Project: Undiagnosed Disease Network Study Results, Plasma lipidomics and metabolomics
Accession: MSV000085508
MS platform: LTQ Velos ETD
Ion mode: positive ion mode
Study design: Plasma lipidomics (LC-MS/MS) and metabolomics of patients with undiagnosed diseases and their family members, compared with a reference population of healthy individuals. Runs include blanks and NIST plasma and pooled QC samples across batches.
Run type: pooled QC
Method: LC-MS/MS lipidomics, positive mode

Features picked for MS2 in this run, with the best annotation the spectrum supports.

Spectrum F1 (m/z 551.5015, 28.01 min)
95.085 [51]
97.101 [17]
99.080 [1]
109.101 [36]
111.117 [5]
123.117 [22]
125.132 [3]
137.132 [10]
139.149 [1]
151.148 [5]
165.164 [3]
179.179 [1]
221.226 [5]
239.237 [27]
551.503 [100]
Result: Ion formula C35H67O4+; adduct and structure open. Estimated probability 1.00.
Annotated peaks: m/z 551.503 C35H67O4+ (precursor); m/z 239.237 C16H31O+; m/z 221.226 C16H29+; m/z 165.164 C12H21+; m/z 151.148 C11H19+; m/z 137.132 C10H17+; m/z 125.132 C9H17+; m/z 123.117 C9H15+; m/z 111.117 C8H15+; m/z 109.101 C8H13+; m/z 97.101 C7H13+; m/z 95.085 C7H11+

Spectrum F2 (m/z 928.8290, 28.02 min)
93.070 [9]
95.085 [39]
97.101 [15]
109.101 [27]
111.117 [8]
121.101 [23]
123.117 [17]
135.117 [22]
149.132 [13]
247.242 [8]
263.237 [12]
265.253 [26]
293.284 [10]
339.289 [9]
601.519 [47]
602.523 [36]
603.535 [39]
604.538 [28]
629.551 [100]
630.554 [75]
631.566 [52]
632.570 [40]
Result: Level 3: TG 56:4 | C59H106O6 | [M+NH4]+.
Annotated peaks: m/z 631.566 C41H75O4+; m/z 629.551 C41H73O4+; m/z 603.535 C39H71O4+; m/z 601.519 C39H69O4+; m/z 339.289 C21H39O3+; m/z 293.284 C20H37O+; m/z 265.253 C18H33O+; m/z 263.237 C18H31O+; m/z 247.242 C18H31+; m/z 149.132 C11H17+; m/z 135.117 C10H15+; m/z 123.117 C9H15+; m/z 121.101 C9H13+; m/z 111.117 C8H15+; m/z 109.101 C8H13+; m/z 97.101 C7H13+; m/z 95.085 C7H11+; m/z 93.070 C7H9+

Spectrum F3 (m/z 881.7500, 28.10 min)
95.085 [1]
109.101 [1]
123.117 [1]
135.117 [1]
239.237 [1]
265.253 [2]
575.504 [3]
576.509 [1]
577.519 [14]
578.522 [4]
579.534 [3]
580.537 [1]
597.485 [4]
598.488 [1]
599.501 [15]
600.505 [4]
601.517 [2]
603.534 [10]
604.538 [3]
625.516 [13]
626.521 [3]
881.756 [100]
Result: C55H102NaO6+; most likely C55H102O6 as [M+Na]+. No structure assigned. Estimated probability 0.96.
Annotated peaks: m/z 881.756 C55H102NaO6+ (precursor); m/z 625.516 C39H70NaO4+; m/z 603.534 C39H71O4+; m/z 599.501 C37H68NaO4+; m/z 597.485 C37H66NaO4+; m/z 577.519 C37H69O4+; m/z 575.504 C37H67O4+; m/z 265.253 C18H33O+; m/z 239.237 C16H31O+; m/z 135.117 C10H15+; m/z 123.117 C9H15+; m/z 109.101 C8H13+; m/z 95.085 C7H11+

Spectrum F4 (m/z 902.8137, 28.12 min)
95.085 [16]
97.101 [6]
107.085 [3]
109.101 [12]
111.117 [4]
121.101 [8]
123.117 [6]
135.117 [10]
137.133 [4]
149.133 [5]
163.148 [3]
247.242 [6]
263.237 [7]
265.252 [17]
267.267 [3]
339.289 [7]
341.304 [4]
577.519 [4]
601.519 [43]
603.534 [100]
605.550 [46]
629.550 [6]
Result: triacylglycerol; TG 54:3; C57H104O6; [M+NH4]+.
Annotated peaks: m/z 629.550 C41H73O4+; m/z 605.550 C39H73O4+; m/z 603.534 C39H71O4+; m/z 601.519 C39H69O4+; m/z 577.519 C37H69O4+; m/z 339.289 C21H39O3+; m/z 265.252 C18H33O+; m/z 263.237 C18H31O+; m/z 247.242 C18H31+; m/z 149.133 C11H17+; m/z 137.133 C10H17+; m/z 135.117 C10H15+; m/z 123.117 C9H15+; m/z 121.101 C9H13+; m/z 109.101 C8H13+; m/z 97.101 C7H13+; m/z 95.085 C7H11+

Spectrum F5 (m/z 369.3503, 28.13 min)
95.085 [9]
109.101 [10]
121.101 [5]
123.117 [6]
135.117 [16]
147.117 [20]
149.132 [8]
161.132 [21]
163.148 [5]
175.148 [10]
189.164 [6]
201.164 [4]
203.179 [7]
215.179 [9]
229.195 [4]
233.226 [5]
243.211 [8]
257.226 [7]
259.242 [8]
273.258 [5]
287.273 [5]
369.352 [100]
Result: Ion formula C27H45+; adduct and structure open. Estimated probability 1.00.
Annotated peaks: m/z 369.352 C27H45+ (precursor); m/z 287.273 C21H35+; m/z 273.258 C20H33+; m/z 259.242 C19H31+; m/z 257.226 C19H29+; m/z 243.211 C18H27+; m/z 233.226 C17H29+; m/z 229.195 C17H25+; m/z 215.179 C16H23+; m/z 203.179 C15H23+; m/z 201.164 C15H21+; m/z 189.164 C14H21+; m/z 175.148 C13H19+; m/z 163.148 C12H19+; m/z 161.132 C12H17+; m/z 149.132 C11H17+; m/z 147.117 C11H15+; m/z 135.117 C10H15+; m/z 123.117 C9H15+; m/z 121.101 C9H13+; m/z 109.101 C8H13+; m/z 95.085 C7H11+

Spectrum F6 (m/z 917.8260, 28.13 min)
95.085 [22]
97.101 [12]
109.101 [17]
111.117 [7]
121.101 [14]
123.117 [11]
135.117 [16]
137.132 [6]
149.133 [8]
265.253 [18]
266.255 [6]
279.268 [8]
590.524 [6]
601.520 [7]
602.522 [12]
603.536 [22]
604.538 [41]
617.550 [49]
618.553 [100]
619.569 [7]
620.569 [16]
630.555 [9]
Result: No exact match. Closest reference: TG 53:3 ([M+NH4]+ 888.8015), shifted by +29.0265 (+CH3N). Ion C57H109N2O6+, neutral C57H105NO6. The formula is firmer than the structure.
Annotated peaks: m/z 617.550 C40H73O4+; m/z 603.536 C39H71O4+; m/z 601.520 C39H69O4+; m/z 279.268 C19H35O+; m/z 265.253 C18H33O+; m/z 149.133 C11H17+; m/z 137.132 C10H17+; m/z 135.117 C10H15+; m/z 123.117 C9H15+; m/z 121.101 C9H13+; m/z 111.117 C8H15+; m/z 109.101 C8H13+; m/z 97.101 C7H13+; m/z 95.085 C7H11+

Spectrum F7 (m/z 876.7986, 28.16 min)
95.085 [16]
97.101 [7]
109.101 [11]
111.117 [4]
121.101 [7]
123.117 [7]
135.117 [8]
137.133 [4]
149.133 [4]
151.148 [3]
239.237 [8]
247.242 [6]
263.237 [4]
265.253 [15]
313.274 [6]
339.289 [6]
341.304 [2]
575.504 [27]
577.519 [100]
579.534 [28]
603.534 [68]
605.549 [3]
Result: Level 3: TG 52:2 | C55H102O6 | [M+NH4]+. Only the total of carbons and double bonds is known.
Annotated peaks: m/z 603.534 C39H71O4+; m/z 579.534 C37H71O4+; m/z 577.519 C37H69O4+; m/z 575.504 C37H67O4+; m/z 339.289 C21H39O3+; m/z 313.274 C19H37O3+; m/z 265.253 C18H33O+; m/z 263.237 C18H31O+; m/z 247.242 C18H31+; m/z 239.237 C16H31O+; m/z 149.133 C11H17+; m/z 137.133 C10H17+; m/z 135.117 C10H15+; m/z 123.117 C9H15+; m/z 121.101 C9H13+; m/z 111.117 C8H15+; m/z 109.101 C8H13+; m/z 97.101 C7H13+; m/z 95.085 C7H11+

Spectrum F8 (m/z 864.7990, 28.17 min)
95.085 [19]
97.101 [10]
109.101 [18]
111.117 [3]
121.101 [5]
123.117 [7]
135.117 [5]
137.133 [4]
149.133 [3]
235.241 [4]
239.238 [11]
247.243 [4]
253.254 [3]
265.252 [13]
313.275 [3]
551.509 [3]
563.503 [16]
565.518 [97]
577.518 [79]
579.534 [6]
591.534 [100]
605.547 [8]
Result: triacylglycerol; TG 51:1; C54H102O6; [M+NH4]+. Sum composition; the individual chains are not resolved.
Annotated peaks: m/z 591.534 C38H71O4+; m/z 579.534 C37H71O4+; m/z 577.518 C37H69O4+; m/z 565.518 C36H69O4+; m/z 563.503 C36H67O4+; m/z 265.252 C18H33O+; m/z 247.243 C18H31+; m/z 137.133 C10H17+; m/z 135.117 C10H15+; m/z 123.117 C9H15+; m/z 121.101 C9H13+; m/z 109.101 C8H13+; m/z 97.101 C7H13+; m/z 95.085 C7H11+

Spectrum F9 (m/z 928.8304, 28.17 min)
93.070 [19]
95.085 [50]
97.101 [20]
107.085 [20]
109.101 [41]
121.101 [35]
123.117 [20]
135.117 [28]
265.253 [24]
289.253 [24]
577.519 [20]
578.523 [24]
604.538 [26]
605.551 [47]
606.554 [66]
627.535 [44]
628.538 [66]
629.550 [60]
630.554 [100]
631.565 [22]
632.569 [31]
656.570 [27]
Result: [M+NH4]+ of TG 56:4, C59H106O6 (rule-based lipid annotation).
Annotated peaks: m/z 631.565 C41H75O4+; m/z 629.550 C41H73O4+; m/z 627.535 C41H71O4+; m/z 605.551 C39H73O4+; m/z 577.519 C37H69O4+; m/z 289.253 C20H33O+; m/z 265.253 C18H33O+; m/z 135.117 C10H15+; m/z 123.117 C9H15+; m/z 121.101 C9H13+; m/z 109.101 C8H13+; m/z 107.085 C8H11+; m/z 97.101 C7H13+; m/z 95.085 C7H11+; m/z 93.070 C7H9+

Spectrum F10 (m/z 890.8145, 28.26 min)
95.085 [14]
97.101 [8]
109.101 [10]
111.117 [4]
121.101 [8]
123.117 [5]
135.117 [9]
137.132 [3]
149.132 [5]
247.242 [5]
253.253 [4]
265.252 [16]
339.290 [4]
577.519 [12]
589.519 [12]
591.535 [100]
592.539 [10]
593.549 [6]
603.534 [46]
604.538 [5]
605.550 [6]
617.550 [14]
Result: triacylglycerol; TG 53:2; C56H104O6; [M+NH4]+. Sum composition; the individual chains are not resolved.
Annotated peaks: m/z 617.550 C40H73O4+; m/z 605.550 C39H73O4+; m/z 603.534 C39H71O4+; m/z 593.549 C38H73O4+; m/z 591.535 C38H71O4+; m/z 589.519 C38H69O4+; m/z 577.519 C37H69O4+; m/z 265.252 C18H33O+; m/z 247.242 C18H31+; m/z 149.132 C11H17+; m/z 135.117 C10H15+; m/z 123.117 C9H15+; m/z 121.101 C9H13+; m/z 111.117 C8H15+; m/z 109.101 C8H13+; m/z 97.101 C7H13+; m/z 95.085 C7H11+

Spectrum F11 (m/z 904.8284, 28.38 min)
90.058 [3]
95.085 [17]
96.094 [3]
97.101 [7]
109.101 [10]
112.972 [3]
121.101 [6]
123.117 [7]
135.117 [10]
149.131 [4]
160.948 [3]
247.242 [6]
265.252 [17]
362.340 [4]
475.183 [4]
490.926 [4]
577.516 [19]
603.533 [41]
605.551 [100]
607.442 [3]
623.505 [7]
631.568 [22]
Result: Lipid: TG 54:2 (C57H106O6, [M+NH4]+).
Annotated peaks: m/z 605.551 C39H73O4+; m/z 603.533 C39H71O4+; m/z 265.252 C18H33O+; m/z 247.242 C18H31+; m/z 135.117 C10H15+; m/z 123.117 C9H15+; m/z 121.101 C9H13+; m/z 109.101 C8H13+; m/z 97.101 C7H13+; m/z 95.085 C7H11+

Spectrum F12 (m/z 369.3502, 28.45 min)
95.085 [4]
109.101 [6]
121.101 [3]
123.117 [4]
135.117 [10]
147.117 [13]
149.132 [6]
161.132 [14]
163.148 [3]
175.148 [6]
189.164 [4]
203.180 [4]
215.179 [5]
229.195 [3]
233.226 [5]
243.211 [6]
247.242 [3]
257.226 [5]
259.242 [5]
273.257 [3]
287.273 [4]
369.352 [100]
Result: Ion formula C27H45+; adduct and structure open. Estimated probability 1.00.
Annotated peaks: m/z 369.352 C27H45+ (precursor); m/z 287.273 C21H35+; m/z 273.257 C20H33+; m/z 259.242 C19H31+; m/z 257.226 C19H29+; m/z 247.242 C18H31+; m/z 243.211 C18H27+; m/z 233.226 C17H29+; m/z 229.195 C17H25+; m/z 215.179 C16H23+; m/z 203.180 C15H23+; m/z 189.164 C14H21+; m/z 175.148 C13H19+; m/z 163.148 C12H19+; m/z 161.132 C12H17+; m/z 149.132 C11H17+; m/z 147.117 C11H15+; m/z 135.117 C10H15+; m/z 123.117 C9H15+; m/z 121.101 C9H13+; m/z 109.101 C8H13+; m/z 95.085 C7H11+

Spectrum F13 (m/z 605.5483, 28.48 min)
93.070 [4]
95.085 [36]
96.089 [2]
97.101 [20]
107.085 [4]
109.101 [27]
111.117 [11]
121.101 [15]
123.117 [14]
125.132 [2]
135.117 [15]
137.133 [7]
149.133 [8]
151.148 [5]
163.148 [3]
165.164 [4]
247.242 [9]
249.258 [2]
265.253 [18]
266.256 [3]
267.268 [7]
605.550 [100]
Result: Ion formula C39H73O4+; adduct and structure open. Class: Glycerolipids. Estimated probability 0.96.
Annotated peaks: m/z 605.550 C39H73O4+ (precursor); m/z 267.268 C18H35O+; m/z 265.253 C18H33O+; m/z 249.258 C18H33+; m/z 247.242 C18H31+; m/z 165.164 C12H21+; m/z 163.148 C12H19+; m/z 151.148 C11H19+; m/z 149.133 C11H17+; m/z 137.133 C10H17+; m/z 135.117 C10H15+; m/z 125.132 C9H17+; m/z 123.117 C9H15+; m/z 121.101 C9H13+; m/z 111.117 C8H15+; m/z 109.101 C8H13+; m/z 107.085 C8H11+; m/z 97.101 C7H13+; m/z 95.085 C7H11+; m/z 93.070 C7H9+

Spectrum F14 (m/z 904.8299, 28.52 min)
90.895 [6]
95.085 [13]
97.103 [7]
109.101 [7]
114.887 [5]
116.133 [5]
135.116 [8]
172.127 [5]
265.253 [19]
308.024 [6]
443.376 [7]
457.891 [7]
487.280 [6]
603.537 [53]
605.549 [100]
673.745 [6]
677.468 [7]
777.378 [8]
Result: Lipid: TG 54:2 (C57H106O6, [M+NH4]+).
Annotated peaks: m/z 605.549 C39H73O4+; m/z 265.253 C18H33O+; m/z 135.116 C10H15+; m/z 109.101 C8H13+; m/z 95.085 C7H11+

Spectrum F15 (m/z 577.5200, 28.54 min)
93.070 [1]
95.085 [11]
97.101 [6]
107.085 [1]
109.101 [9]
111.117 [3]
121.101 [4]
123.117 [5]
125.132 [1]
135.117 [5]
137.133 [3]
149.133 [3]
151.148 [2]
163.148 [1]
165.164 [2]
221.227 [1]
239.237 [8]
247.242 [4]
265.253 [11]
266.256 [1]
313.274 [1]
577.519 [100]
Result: Ion formula C37H69O4+; adduct and structure open. Estimated probability 1.00.
Annotated peaks: m/z 577.519 C37H69O4+ (precursor); m/z 313.274 C19H37O3+; m/z 265.253 C18H33O+; m/z 247.242 C18H31+; m/z 239.237 C16H31O+; m/z 221.227 C16H29+; m/z 165.164 C12H21+; m/z 163.148 C12H19+; m/z 151.148 C11H19+; m/z 149.133 C11H17+; m/z 137.133 C10H17+; m/z 135.117 C10H15+; m/z 125.132 C9H17+; m/z 123.117 C9H15+; m/z 121.101 C9H13+; m/z 111.117 C8H15+; m/z 109.101 C8H13+; m/z 107.085 C8H11+; m/z 97.101 C7H13+; m/z 95.085 C7H11+; m/z 93.070 C7H9+

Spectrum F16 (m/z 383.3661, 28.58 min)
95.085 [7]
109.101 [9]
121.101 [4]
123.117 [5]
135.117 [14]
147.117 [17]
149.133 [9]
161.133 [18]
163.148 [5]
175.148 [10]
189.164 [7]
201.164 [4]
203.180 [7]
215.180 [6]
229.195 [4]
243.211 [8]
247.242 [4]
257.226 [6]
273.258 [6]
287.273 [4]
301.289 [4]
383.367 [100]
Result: Ion formula C28H47+; adduct and structure open. Class: Steroids and steroid derivatives. Estimated probability 1.00.
Annotated peaks: m/z 383.367 C28H47+ (precursor); m/z 301.289 C22H37+; m/z 287.273 C21H35+; m/z 273.258 C20H33+; m/z 257.226 C19H29+; m/z 247.242 C18H31+; m/z 243.211 C18H27+; m/z 229.195 C17H25+; m/z 215.180 C16H23+; m/z 203.180 C15H23+; m/z 201.164 C15H21+; m/z 189.164 C14H21+; m/z 175.148 C13H19+; m/z 163.148 C12H19+; m/z 161.133 C12H17+; m/z 149.133 C11H17+; m/z 147.117 C11H15+; m/z 135.117 C10H15+; m/z 123.117 C9H15+; m/z 121.101 C9H13+; m/z 109.101 C8H13+; m/z 95.085 C7H11+

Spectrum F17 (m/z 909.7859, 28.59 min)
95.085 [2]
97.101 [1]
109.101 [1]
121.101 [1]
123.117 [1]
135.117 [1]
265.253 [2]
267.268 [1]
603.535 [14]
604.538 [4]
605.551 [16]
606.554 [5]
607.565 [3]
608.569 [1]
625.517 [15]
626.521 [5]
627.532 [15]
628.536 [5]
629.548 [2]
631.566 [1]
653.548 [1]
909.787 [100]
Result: C57H106NaO6+; most likely C57H106O6 as [M+Na]+. No structure assigned. Class: Glycerolipids. Estimated probability 0.95.
Annotated peaks: m/z 909.787 C57H106NaO6+ (precursor); m/z 653.548 C41H74NaO4+; m/z 631.566 C41H75O4+; m/z 629.548 C39H74NaO4+; m/z 627.532 C39H72NaO4+; m/z 625.517 C39H70NaO4+; m/z 605.551 C39H73O4+; m/z 603.535 C39H71O4+; m/z 267.268 C18H35O+; m/z 265.253 C18H33O+; m/z 135.117 C10H15+; m/z 123.117 C9H15+; m/z 121.101 C9H13+; m/z 109.101 C8H13+; m/z 97.101 C7H13+; m/z 95.085 C7H11+

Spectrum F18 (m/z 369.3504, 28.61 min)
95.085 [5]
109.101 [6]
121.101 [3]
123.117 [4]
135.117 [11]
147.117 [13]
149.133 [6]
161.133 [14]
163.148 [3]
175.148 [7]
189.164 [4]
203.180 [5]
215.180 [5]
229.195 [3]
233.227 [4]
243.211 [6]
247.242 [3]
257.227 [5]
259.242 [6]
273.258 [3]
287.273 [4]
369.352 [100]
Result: Ion formula C27H45+; adduct and structure open. Estimated probability 1.00.
Annotated peaks: m/z 369.352 C27H45+ (precursor); m/z 287.273 C21H35+; m/z 273.258 C20H33+; m/z 259.242 C19H31+; m/z 257.227 C19H29+; m/z 247.242 C18H31+; m/z 243.211 C18H27+; m/z 233.227 C17H29+; m/z 229.195 C17H25+; m/z 215.180 C16H23+; m/z 203.180 C15H23+; m/z 189.164 C14H21+; m/z 175.148 C13H19+; m/z 163.148 C12H19+; m/z 161.133 C12H17+; m/z 149.133 C11H17+; m/z 147.117 C11H15+; m/z 135.117 C10H15+; m/z 123.117 C9H15+; m/z 121.101 C9H13+; m/z 109.101 C8H13+; m/z 95.085 C7H11+

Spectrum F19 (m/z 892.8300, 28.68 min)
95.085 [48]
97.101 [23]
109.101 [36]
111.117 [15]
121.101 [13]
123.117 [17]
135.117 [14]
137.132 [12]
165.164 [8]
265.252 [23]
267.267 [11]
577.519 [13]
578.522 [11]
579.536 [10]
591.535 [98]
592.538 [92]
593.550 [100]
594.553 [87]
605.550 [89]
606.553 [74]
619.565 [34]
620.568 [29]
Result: Level 3: TG 53:1 | C56H106O6 | [M+NH4]+.
Annotated peaks: m/z 619.565 C40H75O4+; m/z 605.550 C39H73O4+; m/z 593.550 C38H73O4+; m/z 591.535 C38H71O4+; m/z 579.536 C37H71O4+; m/z 577.519 C37H69O4+; m/z 265.252 C18H33O+; m/z 165.164 C12H21+; m/z 137.132 C10H17+; m/z 135.117 C10H15+; m/z 123.117 C9H15+; m/z 121.101 C9H13+; m/z 111.117 C8H15+; m/z 109.101 C8H13+; m/z 97.101 C7H13+; m/z 95.085 C7H11+

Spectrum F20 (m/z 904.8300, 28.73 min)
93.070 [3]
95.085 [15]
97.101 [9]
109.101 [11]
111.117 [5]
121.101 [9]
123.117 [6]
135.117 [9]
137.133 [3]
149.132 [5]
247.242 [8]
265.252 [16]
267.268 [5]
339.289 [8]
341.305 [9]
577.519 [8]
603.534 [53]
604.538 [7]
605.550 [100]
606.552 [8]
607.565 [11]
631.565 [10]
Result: [M+NH4]+ of TG 54:2, C57H106O6 (rule-based lipid annotation).
Annotated peaks: m/z 631.565 C41H75O4+; m/z 607.565 C39H75O4+; m/z 605.550 C39H73O4+; m/z 603.534 C39H71O4+; m/z 577.519 C37H69O4+; m/z 341.305 C21H41O3+; m/z 339.289 C21H39O3+; m/z 267.268 C18H35O+; m/z 265.252 C18H33O+; m/z 247.242 C18H31+; m/z 149.132 C11H17+; m/z 135.117 C10H15+; m/z 123.117 C9H15+; m/z 121.101 C9H13+; m/z 111.117 C8H15+; m/z 109.101 C8H13+; m/z 97.101 C7H13+; m/z 95.085 C7H11+

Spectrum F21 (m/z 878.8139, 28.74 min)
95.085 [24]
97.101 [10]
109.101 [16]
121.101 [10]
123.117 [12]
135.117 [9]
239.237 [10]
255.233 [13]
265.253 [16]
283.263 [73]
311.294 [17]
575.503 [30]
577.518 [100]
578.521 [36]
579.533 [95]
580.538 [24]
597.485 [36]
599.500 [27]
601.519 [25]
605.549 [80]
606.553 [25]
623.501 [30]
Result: [M+NH4]+ of TG 52:1, C55H104O6 (rule-based lipid annotation). Sum composition; the individual chains are not resolved.
Annotated peaks: m/z 605.549 C39H73O4+; m/z 579.533 C37H71O4+; m/z 577.518 C37H69O4+; m/z 311.294 C20H39O2+; m/z 283.263 C18H35O2+; m/z 265.253 C18H33O+; m/z 255.233 C16H31O2+; m/z 239.237 C16H31O+; m/z 135.117 C10H15+; m/z 123.117 C9H15+; m/z 121.101 C9H13+; m/z 109.101 C8H13+; m/z 97.101 C7H13+; m/z 95.085 C7H11+

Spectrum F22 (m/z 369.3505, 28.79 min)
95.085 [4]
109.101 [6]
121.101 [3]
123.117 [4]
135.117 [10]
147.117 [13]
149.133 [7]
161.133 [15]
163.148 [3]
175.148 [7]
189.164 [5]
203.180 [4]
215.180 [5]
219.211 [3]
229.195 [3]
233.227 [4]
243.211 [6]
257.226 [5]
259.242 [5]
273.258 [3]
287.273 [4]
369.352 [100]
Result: Ion formula C27H45+; adduct and structure open. Estimated probability 1.00.
Annotated peaks: m/z 369.352 C27H45+ (precursor); m/z 287.273 C21H35+; m/z 273.258 C20H33+; m/z 259.242 C19H31+; m/z 257.226 C19H29+; m/z 243.211 C18H27+; m/z 233.227 C17H29+; m/z 229.195 C17H25+; m/z 219.211 C16H27+; m/z 215.180 C16H23+; m/z 203.180 C15H23+; m/z 189.164 C14H21+; m/z 175.148 C13H19+; m/z 163.148 C12H19+; m/z 161.133 C12H17+; m/z 149.133 C11H17+; m/z 147.117 C11H15+; m/z 135.117 C10H15+; m/z 123.117 C9H15+; m/z 121.101 C9H13+; m/z 109.101 C8H13+; m/z 95.085 C7H11+

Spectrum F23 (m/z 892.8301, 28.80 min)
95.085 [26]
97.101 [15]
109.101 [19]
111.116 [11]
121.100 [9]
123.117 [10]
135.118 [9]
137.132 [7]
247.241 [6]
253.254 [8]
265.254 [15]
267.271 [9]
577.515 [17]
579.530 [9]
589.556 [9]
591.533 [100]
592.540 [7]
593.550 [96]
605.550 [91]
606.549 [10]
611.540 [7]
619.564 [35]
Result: [M+NH4]+ of TG 53:1, C56H106O6 (rule-based lipid annotation).
Annotated peaks: m/z 619.564 C40H75O4+; m/z 605.550 C39H73O4+; m/z 593.550 C38H73O4+; m/z 591.533 C38H71O4+; m/z 589.556 C39H73O3+; m/z 247.241 C18H31+; m/z 137.132 C10H17+; m/z 135.118 C10H15+; m/z 123.117 C9H15+; m/z 121.100 C9H13+; m/z 111.116 C8H15+; m/z 109.101 C8H13+; m/z 97.101 C7H13+; m/z 95.085 C7H11+

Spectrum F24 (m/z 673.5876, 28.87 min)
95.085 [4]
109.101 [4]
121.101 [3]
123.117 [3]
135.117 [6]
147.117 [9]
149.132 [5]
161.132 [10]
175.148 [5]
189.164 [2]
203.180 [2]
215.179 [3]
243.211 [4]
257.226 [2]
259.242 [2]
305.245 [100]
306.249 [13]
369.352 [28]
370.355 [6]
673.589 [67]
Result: C45H78NaO2+; most likely C45H78O2 as [M+Na]+. No structure assigned. Estimated probability 0.97.
Annotated peaks: m/z 673.589 C45H78NaO2+ (precursor); m/z 369.352 C27H45+; m/z 305.245 C18H34NaO2+; m/z 175.148 C13H19+; m/z 161.132 C12H17+; m/z 149.132 C11H17+; m/z 147.117 C11H15+; m/z 135.117 C10H15+; m/z 109.101 C8H13+

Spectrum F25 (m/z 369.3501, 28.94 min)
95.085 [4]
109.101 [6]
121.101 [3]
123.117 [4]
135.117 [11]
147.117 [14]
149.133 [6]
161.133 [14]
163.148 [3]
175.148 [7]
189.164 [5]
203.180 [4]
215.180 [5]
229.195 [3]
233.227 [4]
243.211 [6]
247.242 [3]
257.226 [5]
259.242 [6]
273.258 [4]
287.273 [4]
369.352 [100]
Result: Ion formula C27H45+; adduct and structure open. Estimated probability 1.00.
Annotated peaks: m/z 369.352 C27H45+ (precursor); m/z 287.273 C21H35+; m/z 273.258 C20H33+; m/z 259.242 C19H31+; m/z 257.226 C19H29+; m/z 247.242 C18H31+; m/z 243.211 C18H27+; m/z 233.227 C17H29+; m/z 229.195 C17H25+; m/z 215.180 C16H23+; m/z 203.180 C15H23+; m/z 189.164 C14H21+; m/z 175.148 C13H19+; m/z 163.148 C12H19+; m/z 161.133 C12H17+; m/z 149.133 C11H17+; m/z 147.117 C11H15+; m/z 135.117 C10H15+; m/z 123.117 C9H15+; m/z 121.101 C9H13+; m/z 109.101 C8H13+; m/z 95.085 C7H11+
